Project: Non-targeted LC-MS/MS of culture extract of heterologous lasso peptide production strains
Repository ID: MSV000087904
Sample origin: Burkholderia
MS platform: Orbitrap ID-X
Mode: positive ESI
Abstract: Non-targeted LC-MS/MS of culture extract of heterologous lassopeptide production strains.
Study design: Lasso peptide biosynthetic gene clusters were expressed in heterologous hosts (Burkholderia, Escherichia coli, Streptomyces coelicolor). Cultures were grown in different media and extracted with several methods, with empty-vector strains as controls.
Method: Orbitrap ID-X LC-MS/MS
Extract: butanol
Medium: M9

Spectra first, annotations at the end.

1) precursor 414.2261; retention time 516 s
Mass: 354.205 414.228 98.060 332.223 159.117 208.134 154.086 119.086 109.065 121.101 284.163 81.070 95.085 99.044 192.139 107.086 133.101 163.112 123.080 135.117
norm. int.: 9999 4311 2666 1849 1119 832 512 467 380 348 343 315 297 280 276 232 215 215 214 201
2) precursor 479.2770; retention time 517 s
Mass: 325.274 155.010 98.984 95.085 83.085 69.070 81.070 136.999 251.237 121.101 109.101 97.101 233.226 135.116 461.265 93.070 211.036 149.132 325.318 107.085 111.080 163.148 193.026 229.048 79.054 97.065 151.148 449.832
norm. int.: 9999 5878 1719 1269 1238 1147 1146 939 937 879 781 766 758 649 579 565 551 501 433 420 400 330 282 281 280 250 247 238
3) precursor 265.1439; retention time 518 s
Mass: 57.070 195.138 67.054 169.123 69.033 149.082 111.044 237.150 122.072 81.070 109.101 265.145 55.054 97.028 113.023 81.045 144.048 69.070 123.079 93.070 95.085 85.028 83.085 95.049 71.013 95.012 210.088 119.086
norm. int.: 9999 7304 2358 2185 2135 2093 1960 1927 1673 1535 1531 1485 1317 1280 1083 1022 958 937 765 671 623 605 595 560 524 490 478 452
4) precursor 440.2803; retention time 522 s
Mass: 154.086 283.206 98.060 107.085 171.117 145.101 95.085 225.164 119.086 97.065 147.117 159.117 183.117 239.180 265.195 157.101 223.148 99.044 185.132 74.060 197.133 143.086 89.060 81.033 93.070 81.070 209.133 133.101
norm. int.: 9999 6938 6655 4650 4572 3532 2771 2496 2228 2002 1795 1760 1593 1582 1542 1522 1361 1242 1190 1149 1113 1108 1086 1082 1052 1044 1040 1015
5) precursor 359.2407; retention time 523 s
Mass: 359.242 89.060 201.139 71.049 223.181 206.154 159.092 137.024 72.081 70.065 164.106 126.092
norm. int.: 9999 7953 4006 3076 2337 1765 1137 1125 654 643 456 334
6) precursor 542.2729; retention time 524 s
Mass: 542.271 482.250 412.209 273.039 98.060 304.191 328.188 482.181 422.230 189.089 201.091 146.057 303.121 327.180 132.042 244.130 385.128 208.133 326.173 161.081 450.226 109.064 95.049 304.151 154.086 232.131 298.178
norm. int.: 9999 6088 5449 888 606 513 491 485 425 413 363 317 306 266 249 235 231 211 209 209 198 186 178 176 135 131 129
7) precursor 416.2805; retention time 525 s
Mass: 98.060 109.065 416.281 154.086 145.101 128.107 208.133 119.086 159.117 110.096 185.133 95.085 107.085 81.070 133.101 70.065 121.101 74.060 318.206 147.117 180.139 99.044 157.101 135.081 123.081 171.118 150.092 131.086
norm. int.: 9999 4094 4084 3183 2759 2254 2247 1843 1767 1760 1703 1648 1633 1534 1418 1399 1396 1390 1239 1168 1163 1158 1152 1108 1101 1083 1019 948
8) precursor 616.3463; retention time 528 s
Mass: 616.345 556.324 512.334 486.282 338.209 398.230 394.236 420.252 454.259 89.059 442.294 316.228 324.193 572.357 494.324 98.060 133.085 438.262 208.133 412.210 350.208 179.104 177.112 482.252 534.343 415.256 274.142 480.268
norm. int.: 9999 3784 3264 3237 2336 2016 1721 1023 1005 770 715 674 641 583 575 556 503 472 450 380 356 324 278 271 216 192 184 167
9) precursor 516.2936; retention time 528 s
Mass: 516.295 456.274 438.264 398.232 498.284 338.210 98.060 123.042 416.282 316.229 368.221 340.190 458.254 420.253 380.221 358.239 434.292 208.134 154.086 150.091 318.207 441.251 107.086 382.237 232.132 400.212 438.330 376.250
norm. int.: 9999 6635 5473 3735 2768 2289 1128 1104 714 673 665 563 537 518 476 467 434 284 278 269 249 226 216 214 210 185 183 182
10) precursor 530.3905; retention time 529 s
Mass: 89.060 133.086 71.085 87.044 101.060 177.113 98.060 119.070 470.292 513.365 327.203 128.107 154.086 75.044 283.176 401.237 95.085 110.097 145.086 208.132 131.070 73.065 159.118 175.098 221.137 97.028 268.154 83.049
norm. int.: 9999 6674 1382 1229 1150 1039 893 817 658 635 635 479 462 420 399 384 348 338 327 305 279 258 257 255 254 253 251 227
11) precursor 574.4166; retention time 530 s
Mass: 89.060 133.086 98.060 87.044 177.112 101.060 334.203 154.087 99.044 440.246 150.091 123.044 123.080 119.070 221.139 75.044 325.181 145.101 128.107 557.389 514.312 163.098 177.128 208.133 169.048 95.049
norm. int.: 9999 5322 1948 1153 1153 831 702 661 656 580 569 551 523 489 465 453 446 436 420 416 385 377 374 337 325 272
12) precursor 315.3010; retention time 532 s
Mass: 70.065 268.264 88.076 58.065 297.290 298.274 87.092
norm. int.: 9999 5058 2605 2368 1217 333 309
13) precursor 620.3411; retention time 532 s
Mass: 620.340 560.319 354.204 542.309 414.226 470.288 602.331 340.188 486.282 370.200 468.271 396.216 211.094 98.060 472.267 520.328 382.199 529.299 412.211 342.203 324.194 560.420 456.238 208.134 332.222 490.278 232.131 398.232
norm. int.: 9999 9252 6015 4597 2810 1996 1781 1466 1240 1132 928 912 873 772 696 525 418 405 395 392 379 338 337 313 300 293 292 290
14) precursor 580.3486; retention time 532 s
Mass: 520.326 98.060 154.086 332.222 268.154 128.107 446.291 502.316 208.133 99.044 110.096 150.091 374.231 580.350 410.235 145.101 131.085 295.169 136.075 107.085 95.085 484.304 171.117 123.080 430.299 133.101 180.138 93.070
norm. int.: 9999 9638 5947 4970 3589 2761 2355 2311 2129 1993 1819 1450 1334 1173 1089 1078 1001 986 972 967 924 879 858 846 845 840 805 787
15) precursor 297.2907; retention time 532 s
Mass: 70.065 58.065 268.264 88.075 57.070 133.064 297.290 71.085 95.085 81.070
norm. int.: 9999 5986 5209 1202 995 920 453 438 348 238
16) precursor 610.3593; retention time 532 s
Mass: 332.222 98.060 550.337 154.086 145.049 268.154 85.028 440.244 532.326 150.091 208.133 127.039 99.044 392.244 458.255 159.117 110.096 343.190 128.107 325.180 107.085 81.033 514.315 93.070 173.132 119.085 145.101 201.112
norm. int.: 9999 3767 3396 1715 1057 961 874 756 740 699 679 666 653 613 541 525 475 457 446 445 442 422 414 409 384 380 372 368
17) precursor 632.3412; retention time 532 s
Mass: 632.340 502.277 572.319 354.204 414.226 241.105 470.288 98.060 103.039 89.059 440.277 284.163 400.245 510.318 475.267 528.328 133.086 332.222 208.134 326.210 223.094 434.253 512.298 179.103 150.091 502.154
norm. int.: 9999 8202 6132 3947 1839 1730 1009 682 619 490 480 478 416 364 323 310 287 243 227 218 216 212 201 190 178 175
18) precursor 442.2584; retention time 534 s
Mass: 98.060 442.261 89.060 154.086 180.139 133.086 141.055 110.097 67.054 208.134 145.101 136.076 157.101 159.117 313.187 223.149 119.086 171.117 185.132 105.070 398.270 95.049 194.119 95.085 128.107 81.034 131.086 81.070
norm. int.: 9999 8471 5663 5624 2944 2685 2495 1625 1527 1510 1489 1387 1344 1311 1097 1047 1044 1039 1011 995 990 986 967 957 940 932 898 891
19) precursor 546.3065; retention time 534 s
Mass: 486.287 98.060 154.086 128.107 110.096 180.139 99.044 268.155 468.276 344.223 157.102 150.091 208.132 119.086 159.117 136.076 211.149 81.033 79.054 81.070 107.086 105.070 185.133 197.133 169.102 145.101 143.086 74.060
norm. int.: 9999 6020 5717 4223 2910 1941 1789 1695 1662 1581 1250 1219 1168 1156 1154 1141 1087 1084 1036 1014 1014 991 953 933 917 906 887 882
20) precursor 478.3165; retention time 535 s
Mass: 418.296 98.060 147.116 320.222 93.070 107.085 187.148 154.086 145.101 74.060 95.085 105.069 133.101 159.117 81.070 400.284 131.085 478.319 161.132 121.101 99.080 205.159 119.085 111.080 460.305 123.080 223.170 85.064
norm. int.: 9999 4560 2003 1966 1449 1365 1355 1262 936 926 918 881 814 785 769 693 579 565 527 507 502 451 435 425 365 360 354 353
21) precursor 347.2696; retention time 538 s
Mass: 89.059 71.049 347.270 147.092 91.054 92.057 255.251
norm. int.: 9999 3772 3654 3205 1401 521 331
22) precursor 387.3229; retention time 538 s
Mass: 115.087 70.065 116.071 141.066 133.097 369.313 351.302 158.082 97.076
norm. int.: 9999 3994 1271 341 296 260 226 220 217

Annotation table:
1 (414.2261): C22H33NNaO5+; most likely C22H33NO5 as [M+Na]+. No structure assigned.
Peak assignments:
  m/z 414.228 C22H33NNaO5+ precursor
  m/z 332.223 C20H30NO3+ (C2H3NaO2 lost)
  m/z 208.134 C12H18NO2+
  m/z 159.117 C12H15+
  m/z 154.086 C8H12NO2+
  m/z 119.086 C9H11+
  m/z 98.060 C5H8NO+
2 (479.2770): Composition C23H44O8P+; not identified further. Likely class: Glycerophospholipids. Confidence 0.91.
Peak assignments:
  m/z 461.265 C23H42O7P+ (H2O lost)
  m/z 325.274 C20H37O3+ (C3H7O5P lost)
  m/z 251.237 C17H31O+
  m/z 233.226 C17H29+
  m/z 211.036 C6H12O6P+
  m/z 155.010 C3H8O5P+
  m/z 149.132 C11H17+
  m/z 136.999 C3H6O4P+
  m/z 135.116 C10H15+
  m/z 121.101 C9H13+
  m/z 111.080 C7H11O+
  m/z 109.101 C8H13+
  m/z 107.085 C8H11+
  m/z 98.984 H4O4P+
  m/z 97.101 C7H13+
  m/z 95.085 C7H11+
  m/z 93.070 C7H9+
  m/z 83.085 C6H11+
  m/z 81.070 C6H9+
  m/z 69.070 C5H9+
3 (265.1439): Composition C15H21O4+; not identified further. Confidence 0.99.
Peak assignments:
  m/z 265.145 C15H21O4+ precursor
  m/z 195.138 C12H19O2+ (C3H2O2 lost)
  m/z 169.123 C10H17O2+ (C5H4O2 lost)
  m/z 119.086 C9H11+ (C6H10O4 lost)
  m/z 113.023 C5H5O3+ (C10H16O lost)
  m/z 111.044 C6H7O2+ (C9H14O2 lost)
  m/z 109.101 C8H13+ (C7H8O4 lost)
  m/z 97.028 C5H5O2+ (C10H16O2 lost)
  m/z 95.085 C7H11+ (C8H10O4 lost)
  m/z 95.049 C6H7O+ (C9H14O3 lost)
  m/z 95.012 C5H3O2+ (C10H18O2 lost)
  m/z 93.070 C7H9+ (C8H12O4 lost)
  m/z 85.028 C4H5O2+ (C11H16O2 lost)
  m/z 83.085 C6H11+ (C9H10O4 lost)
  m/z 81.070 C6H9+ (C9H12O4 lost)
  m/z 71.013 C3H3O2+ (C12H18O2 lost)
  m/z 69.070 C5H9+ (C10H12O4 lost)
  m/z 69.033 C4H5O+ (C11H16O3 lost)
  m/z 67.054 C5H7+ (C10H14O4 lost)
  m/z 57.070 C4H9+
  m/z 55.054 C4H7+
4 (440.2803): Composition C27H38NO4+; not identified further.
Peak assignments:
  m/z 283.206 C20H27O+ (C7H11NO3 lost)
  m/z 265.195 C20H25+ (C7H13NO4 lost)
  m/z 239.180 C18H23+
  m/z 225.164 C17H21+
  m/z 223.148 C17H19+
  m/z 209.133 C16H17+
  m/z 197.133 C15H17+
  m/z 185.132 C14H17+
  m/z 183.117 C14H15+
  m/z 171.117 C13H15+
  m/z 159.117 C12H15+
  m/z 157.101 C12H13+
  m/z 154.086 C8H12NO2+
  m/z 147.117 C11H15+
  m/z 145.101 C11H13+
  m/z 143.086 C11H11+
  m/z 133.101 C10H13+
  m/z 119.086 C9H11+
  m/z 107.085 C8H11+
  m/z 99.044 C5H7O2+
  m/z 98.060 C5H8NO+
  m/z 97.065 C6H9O+
  m/z 95.085 C7H11+
  m/z 93.070 C7H9+
  m/z 81.070 C6H9+
  m/z 81.033 C5H5O+
  m/z 74.060 C3H8NO+
5 (359.2407): Composition C17H36NaO6+; not identified further. This ion alone may not settle the call. Confidence 0.91.
Peak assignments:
  m/z 359.242 C17H36NaO6+ precursor
  m/z 89.060 C4H9O2+
  m/z 71.049 C4H7O+
6 (542.2729): C28H41NNaO8+; most likely C28H41NO8 as [M+Na]+. No structure assigned. Confidence 1.00.
Peak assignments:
  m/z 542.271 C28H41NNaO8+ precursor
  m/z 482.250 C26H37NNaO6+ (C2H4O2 lost)
  m/z 422.230 C24H33NNaO4+ (C4H8O4 lost)
  m/z 412.209 C22H31NNaO5+ (C6H10O3 lost)
  m/z 328.188 C18H27NNaO3+
  m/z 327.180 C17H27O6+
  m/z 304.191 C18H26NO3+
  m/z 273.039 C14H9O6+
  m/z 201.091 C13H13O2+
  m/z 189.089 C10H14NaO2+
  m/z 146.057 C7H9NNaO+
  m/z 132.042 C6H7NNaO+
  m/z 98.060 C5H8NO+
7 (416.2805): Composition C25H38NO4+; not identified further. Confidence 1.00.
Peak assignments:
  m/z 416.281 C25H38NO4+ precursor
  m/z 318.206 C19H28NO3+ (C6H10O lost)
  m/z 208.133 C12H18NO2+
  m/z 185.133 C14H17+
  m/z 180.139 C11H18NO+
  m/z 159.117 C12H15+
  m/z 157.101 C12H13+
  m/z 154.086 C8H12NO2+
  m/z 150.092 C9H12NO+
  m/z 147.117 C11H15+
  m/z 145.101 C11H13+
  m/z 135.081 C9H11O+
  m/z 133.101 C10H13+
  m/z 131.086 C10H11+
  m/z 128.107 C7H14NO+
  m/z 123.081 C8H11O+
  m/z 121.101 C9H13+
  m/z 119.086 C9H11+
  m/z 110.096 C7H12N+
  m/z 109.065 C7H9O+
  m/z 107.085 C8H11+
  m/z 99.044 C5H7O2+
  m/z 98.060 C5H8NO+
  m/z 95.085 C7H11+
  m/z 81.070 C6H9+
  m/z 74.060 C3H8NO+
  m/z 70.065 C4H8N+
8 (616.3463): Composition C32H51NNaO9+; not identified further. This ion alone may not settle the call.
Peak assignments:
  m/z 616.345 C32H51NNaO9+ precursor
  m/z 572.357 C31H51NNaO7+ (CO2 lost)
  m/z 556.324 C30H47NNaO7+ (C2H4O2 lost)
  m/z 534.343 C30H48NO7+ (C2H3NaO2 lost)
  m/z 512.334 C29H47NNaO5+ (C3H4O4 lost)
  m/z 486.282 C26H41NNaO6+ (C6H10O3 lost)
  m/z 482.252 C26H37NNaO6+ (C6H14O3 lost)
  m/z 438.262 C25H37NNaO4+ (C7H14O5 lost)
  m/z 420.252 C25H35NNaO3+ (C7H16O6 lost)
  m/z 412.210 C22H31NNaO5+
  m/z 398.230 C22H33NNaO4+
  m/z 394.236 C23H33NNaO3+
  m/z 350.208 C21H29NNaO2+
  m/z 338.209 C20H29NNaO2+
  m/z 324.193 C19H27NNaO2+
  m/z 316.228 C20H30NO2+
  m/z 208.133 C12H18NO2+
  m/z 179.104 C9H16NaO2+
  m/z 98.060 C5H8NO+
9 (516.2936): C27H43NNaO7+; most likely C27H43NO7 as [M+Na]+. No structure assigned.
Peak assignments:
  m/z 516.295 C27H43NNaO7+ precursor
  m/z 498.284 C27H41NNaO6+ (H2O lost)
  m/z 438.264 C27H36NO4+ (H7NaO3 lost)
  m/z 434.292 C25H40NO5+ (C2H3NaO2 lost)
  m/z 420.253 C27H34NO3+ (H9NaO4 lost)
  m/z 398.232 C24H32NO4+ (C3H11NaO3 lost)
  m/z 368.221 C21H31NNaO3+ (C6H12O4 lost)
  m/z 358.239 C22H32NO3+ (C5H11NaO4 lost)
  m/z 338.210 C20H29NNaO2+ (C7H14O5 lost)
  m/z 208.134 C12H18NO2+
  m/z 154.086 C8H12NO2+
  m/z 150.091 C9H12NO+
  m/z 123.042 C5H8NaO2+
  m/z 98.060 C5H8NO+
10 (530.3905): C25H56NO10+; most likely C25H52O10 as [M+NH4]+. No structure assigned. Likely class: Glycerolipids.
Chance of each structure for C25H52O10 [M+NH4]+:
  CCCCCCCCOCC(O)COCCOCCOCCOCCOCCOCCOCCO (in silico): 0.06
  CCCCC(CC)COCC(O)COCCOCCOCCOCCOCCOCCOCCO (in silico): 0.04
  not listed: 0.90
Peak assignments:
  m/z 513.365 C25H53O10+ (NH3 lost)
  m/z 177.113 C8H17O4+
  m/z 154.086 C8H12NO2+
  m/z 133.086 C6H13O3+
  m/z 119.070 C5H11O3+
  m/z 101.060 C5H9O2+
  m/z 89.060 C4H9O2+
  m/z 87.044 C4H7O2+
  m/z 75.044 C3H7O2+
  m/z 71.085 C5H11+
11 (574.4166): C27H60NO11+; most likely C27H56O11 as [M+NH4]+. No structure assigned. Likely class: Organooxygen compounds. Confidence 0.93.
Chance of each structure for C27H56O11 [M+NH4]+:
  CCCCCCCOCCOCCOCCOCCOCCOCCOCCOCCOCCOCCO: 0.52
  not listed: 0.48
Peak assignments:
  m/z 557.389 C27H57O11+ (NH3 lost)
  m/z 221.139 C10H21O5+
  m/z 177.112 C8H17O4+
  m/z 154.087 C8H12NO2+
  m/z 150.091 C9H12NO+
  m/z 145.101 C11H13+
  m/z 133.086 C6H13O3+
  m/z 123.080 C8H11O+
  m/z 123.044 C7H7O2+
  m/z 119.070 C5H11O3+
  m/z 101.060 C5H9O2+
  m/z 99.044 C5H7O2+
  m/z 89.060 C4H9O2+
  m/z 87.044 C4H7O2+
  m/z 75.044 C3H7O2+
12 (315.3010): C18H39N2O2+; most likely C18H38N2O2 as [M+H]+. No structure assigned.
Peak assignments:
  m/z 297.290 C18H37N2O+ (H2O lost)
  m/z 268.264 C17H34NO+ (CH5NO lost)
  m/z 88.076 C4H10NO+
  m/z 70.065 C4H8N+
  m/z 58.065 C3H8N+
13 (620.3411): C31H51NNaO10+; most likely C31H51NO10 as [M+Na]+. No structure assigned. Confidence 0.97.
Peak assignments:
  m/z 620.340 C31H51NNaO10+ precursor
  m/z 602.331 C31H49NNaO9+ (H2O lost)
  m/z 560.319 C29H47NNaO8+ (C2H4O2 lost)
  m/z 520.328 C29H46NO7+ (C2H5NaO3 lost)
  m/z 486.282 C26H41NNaO6+ (C5H10O4 lost)
  m/z 472.267 C25H39NNaO6+ (C6H12O4 lost)
  m/z 468.271 C26H39NNaO5+ (C5H12O5 lost)
  m/z 414.226 C22H33NNaO5+
  m/z 412.211 C22H31NNaO5+
  m/z 396.216 C22H31NNaO4+
  m/z 382.199 C21H29NNaO4+
  m/z 370.200 C20H29NNaO4+
  m/z 354.204 C20H29NNaO3+
  m/z 342.203 C19H29NNaO3+
  m/z 340.188 C19H27NNaO3+
  m/z 324.194 C19H27NNaO2+
  m/z 211.094 C9H16NaO4+
  m/z 98.060 C5H8NO+
14 (580.3486): Composition C31H50NO9+; not identified further.
Peak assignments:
  m/z 580.350 C31H50NO9+ precursor
  m/z 520.326 C29H46NO7+ (C2H4O2 lost)
  m/z 502.316 C29H44NO6+ (C2H6O3 lost)
  m/z 484.304 C29H42NO5+ (C2H8O4 lost)
  m/z 446.291 C26H40NO5+ (C5H10O4 lost)
  m/z 374.231 C22H32NO4+
  m/z 332.222 C20H30NO3+
  m/z 295.169 C20H23O2+
  m/z 268.154 C14H22NO4+
  m/z 208.133 C12H18NO2+
  m/z 180.138 C11H18NO+
  m/z 171.117 C13H15+
  m/z 154.086 C8H12NO2+
  m/z 150.091 C9H12NO+
  m/z 145.101 C11H13+
  m/z 136.075 C8H10NO+
  m/z 133.101 C10H13+
  m/z 131.085 C10H11+
  m/z 128.107 C7H14NO+
  m/z 123.080 C8H11O+
  m/z 110.096 C7H12N+
  m/z 107.085 C8H11+
  m/z 99.044 C5H7O2+
  m/z 98.060 C5H8NO+
  m/z 95.085 C7H11+
  m/z 93.070 C7H9+
15 (297.2907): Composition C18H37N2O+; not identified further.
Peak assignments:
  m/z 297.290 C18H37N2O+ precursor
  m/z 268.264 C17H34NO+ (CH3N lost)
  m/z 88.075 C4H10NO+
  m/z 71.085 C5H11+
  m/z 70.065 C4H8N+
  m/z 58.065 C3H8N+
  m/z 57.070 C4H9+
16 (610.3593): Composition C32H52NO10+; not identified further.
Peak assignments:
  m/z 550.337 C30H48NO8+ (C2H4O2 lost)
  m/z 532.326 C30H46NO7+ (C2H6O3 lost)
  m/z 514.315 C30H44NO6+ (C2H8O4 lost)
  m/z 392.244 C22H34NO5+
  m/z 343.190 C21H27O4+
  m/z 332.222 C20H30NO3+
  m/z 325.180 C21H25O3+
  m/z 268.154 C14H22NO4+
  m/z 208.133 C12H18NO2+
  m/z 159.117 C12H15+
  m/z 154.086 C8H12NO2+
  m/z 150.091 C9H12NO+
  m/z 145.049 C6H9O4+
  m/z 128.107 C7H14NO+
  m/z 127.039 C6H7O3+
  m/z 110.096 C7H12N+
  m/z 107.085 C8H11+
  m/z 99.044 C5H7O2+
  m/z 98.060 C5H8NO+
  m/z 93.070 C7H9+
  m/z 85.028 C4H5O2+
  m/z 81.033 C5H5O+
17 (632.3412): C32H51NNaO10+; most likely C32H51NO10 as [M+Na]+. No structure assigned. Confidence 0.95.
Peak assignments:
  m/z 632.340 C32H51NNaO10+ precursor
  m/z 572.319 C30H47NNaO8+ (C2H4O2 lost)
  m/z 510.318 C29H45NNaO5+ (C3H6O5 lost)
  m/z 502.277 C26H41NNaO7+ (C6H10O3 lost)
  m/z 470.288 C26H41NNaO5+ (C6H10O5 lost)
  m/z 440.277 C25H39NNaO4+ (C7H12O6 lost)
  m/z 400.245 C22H35NNaO4+
  m/z 354.204 C20H29NNaO3+
  m/z 241.105 C10H18NaO5+
  m/z 103.039 C4H7O3+
  m/z 98.060 C5H8NO+
  m/z 89.059 C4H9O2+
18 (442.2584): Composition C26H36NO5+; not identified further.
Peak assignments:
  m/z 442.261 C26H36NO5+ precursor
  m/z 398.270 C25H36NO3+ (CO2 lost)
  m/z 313.187 C16H27NO5+•
  m/z 223.149 C17H19+
  m/z 208.134 C12H18NO2+
  m/z 185.132 C14H17+
  m/z 180.139 C11H18NO+
  m/z 171.117 C13H15+
  m/z 159.117 C12H15+
  m/z 157.101 C12H13+
  m/z 154.086 C8H12NO2+
  m/z 145.101 C11H13+
  m/z 141.055 C7H9O3+
  m/z 136.076 C8H10NO+
  m/z 131.086 C10H11+
  m/z 128.107 C7H14NO+
  m/z 119.086 C9H11+
  m/z 110.097 C7H12N+
  m/z 105.070 C8H9+
  m/z 98.060 C5H8NO+
  m/z 95.085 C7H11+
  m/z 95.049 C6H7O+
  m/z 81.070 C6H9+
  m/z 81.034 C5H5O+
  m/z 67.054 C5H7+
19 (546.3065): Composition C30H44NO8+; not identified further.
Peak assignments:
  m/z 486.287 C28H40NO6+ (C2H4O2 lost)
  m/z 468.276 C28H38NO5+ (C2H6O3 lost)
  m/z 344.223 C21H30NO3+
  m/z 268.155 C14H22NO4+
  m/z 211.149 C16H19+
  m/z 208.132 C12H18NO2+
  m/z 197.133 C15H17+
  m/z 185.133 C14H17+
  m/z 180.139 C11H18NO+
  m/z 169.102 C13H13+
  m/z 159.117 C12H15+
  m/z 157.102 C12H13+
  m/z 154.086 C8H12NO2+
  m/z 150.091 C9H12NO+
  m/z 145.101 C11H13+
  m/z 143.086 C11H11+
  m/z 136.076 C8H10NO+
  m/z 128.107 C7H14NO+
  m/z 119.086 C9H11+
  m/z 110.096 C7H12N+
  m/z 107.086 C8H11+
  m/z 105.070 C8H9+
  m/z 99.044 C5H7O2+
  m/z 98.060 C5H8NO+
  m/z 81.070 C6H9+
  m/z 81.033 C5H5O+
  m/z 79.054 C6H7+
  m/z 74.060 C3H8NO+
20 (478.3165): Composition C27H44NO6+; not identified further. Confidence 1.00.
Peak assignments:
  m/z 478.319 C27H44NO6+ precursor
  m/z 418.296 C25H40NO4+ (C2H4O2 lost)
  m/z 400.284 C25H38NO3+ (C2H6O3 lost)
  m/z 320.222 C19H30NO3+ (C8H14O3 lost)
  m/z 205.159 C14H21O+
  m/z 187.148 C14H19+
  m/z 161.132 C12H17+
  m/z 159.117 C12H15+
  m/z 154.086 C8H12NO2+
  m/z 147.116 C11H15+
  m/z 145.101 C11H13+
  m/z 133.101 C10H13+
  m/z 131.085 C10H11+
  m/z 121.101 C9H13+
  m/z 119.085 C9H11+
  m/z 111.080 C7H11O+
  m/z 107.085 C8H11+
  m/z 105.069 C8H9+
  m/z 99.080 C6H11O+
  m/z 98.060 C5H8NO+
  m/z 95.085 C7H11+
  m/z 93.070 C7H9+
  m/z 81.070 C6H9+
  m/z 74.060 C3H8NO+
21 (347.2696): C21H35N2O2+ fits the precursor and fragments; [M+H]+ of C21H34N2O2. Structure not assigned.
Peak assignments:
  m/z 347.270 C21H35N2O2+ precursor
  m/z 147.092 C9H11N2+
  m/z 91.054 C7H7+
  m/z 71.049 C4H7O+
22 (387.3229): [M+H]+ of C21H42N2O4. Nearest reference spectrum 3-hydroxyhexadecanoyl ornithine, C(CCCCCCCCCC)CCC(O)CC(=O)NC(CCCN)C(=O)O; the fit is partial, so an isomer is as likely. The spectrum does not place double bonds or branches.
Peak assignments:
  m/z 133.097 C5H13N2O2+
  m/z 116.071 C5H10NO2+
  m/z 115.087 C5H11N2O+
  m/z 70.065 C4H8N+
